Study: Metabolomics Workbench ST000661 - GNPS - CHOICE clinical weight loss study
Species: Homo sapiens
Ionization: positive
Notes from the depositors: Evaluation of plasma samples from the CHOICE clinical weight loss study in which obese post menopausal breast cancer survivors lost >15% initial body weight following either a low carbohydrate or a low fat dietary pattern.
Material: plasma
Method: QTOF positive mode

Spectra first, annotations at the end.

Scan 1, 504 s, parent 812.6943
strong (>30%): 632.632 [C42H82NO2+ (C6H12O6 lost)] 794.685 [C48H92NO7+ (H2O lost)] 812.686
medium (5-30%): 184.073 264.269 [C18H34N+] 614.618 650.642 671.630
weak (<5%): 252.270 [C17H34N+] 282.282 368.387 602.627 [C41H80NO+] 616.642 [C42H82NO+ (C6H12O7 lost)] 627.538 752.539
Scan 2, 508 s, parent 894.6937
strong (>30%): 894.691 [precursor]
medium (5-30%): 184.074 [C5H15NO4P+]
weak (<5%): 671.600 [C44H79O4+] 700.500 711.653 777.632 [C51H86O3P+ (CH11NO5 lost)] 809.571 809.604 [C47H86O8P+ (C5H11N lost)] 834.507 834.584 835.568 835.630 891.855
Scan 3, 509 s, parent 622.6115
strong (>30%): 264.269 [C18H34N+] 604.600 [C40H78NO2+ (H2O lost)]
medium (5-30%): 236.237 [C16H30N+] 586.591 [C40H76NO+ (2 H2O lost)] 622.611 [precursor]
weak (<5%): 224.239 250.253 252.268 [C17H34N+] 254.247 282.279 [C18H36NO+] 340.356 574.590
Scan 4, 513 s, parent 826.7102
strong (>30%): 646.650 [C43H84NO2+ (C6H12O6 lost)] 808.702 [C49H94NO7+ (H2O lost)]
medium (5-30%): 195.036 264.270 [C18H34N+] 628.644 664.655 [C47H84O+•] 767.598
weak (<5%): 184.074 278.285 [C19H36N+] 292.297 556.190 616.640 621.622 630.653 [C43H84NO+ (C6H12O7 lost)] 643.649 767.626 796.471 824.023
Scan 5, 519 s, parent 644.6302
strong (>30%): 644.633 [precursor]
medium (5-30%): 264.269 [C18H34N+] 278.284 [C19H36N+] 626.613
weak (<5%): 252.272 266.282 278.308 282.281 [C18H36NO+] 292.295 296.295 [C19H38NO+] 450.365 614.626 [C42H80NO+ (CH2O lost)]
Scan 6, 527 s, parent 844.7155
strong (>30%): 184.073 [C5H15NO4P+] 195.036
medium (5-30%): 116.967 185.075 784.606 842.071
weak (<5%): 124.997 196.040 383.363 647.568 659.584 659.614 785.526 786.615 826.722
Scan 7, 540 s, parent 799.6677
strong (>30%): 799.667 [precursor]
medium (5-30%): 184.073 [C5H15NO4P+] 411.049
weak (<5%): 217.018 504.300 526.414 605.065 605.086 739.368 739.420 739.479 739.591 765.649 766.504 781.099 781.554 781.576 797.081
Scan 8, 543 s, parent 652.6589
strong (>30%): 634.647 [C42H84NO2+ (H2O lost)] 652.658 [precursor]
medium (5-30%): 284.294 [C18H38NO+] 368.387 [C24H50NO+]
weak (<5%): 266.284 [C18H36N+] 302.303 616.636 650.601

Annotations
1 (812.6943): Level 3: C48H93NO8 | [M+H]+ | HexCer 18:1;O2/24:0 or isomer.
2 (894.6937): [M+H]+ of PC 44:4, C52H96NO8P (rule-based lipid annotation).
3 (622.6115): Level 3: Cer 40:1;O2 | C40H79NO3 | [M+H]+.
4 (826.7102): Ion C49H96NO8+, likely [M+H]+ of C49H95NO8; structure open. Confidence 0.93.
5 (644.6302): Lipid: Cer 43:2;O2 (C43H83NO3, [M+H-H2O]+). Sum composition; the individual chains are not resolved.
6 (844.7155): [M+H]+ of PC O-41:1, C49H98NO7P (rule-based lipid annotation).
7 (799.6677): [M+H]+ of SM 41:2;O2, C46H91N2O6P (rule-based lipid annotation). Sum composition; the individual chains are not resolved.
8 (652.6589): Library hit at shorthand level: Cer 42:0;O2 | C42H85NO3 | [M+H]+. Only the total of carbons and double bonds is known.
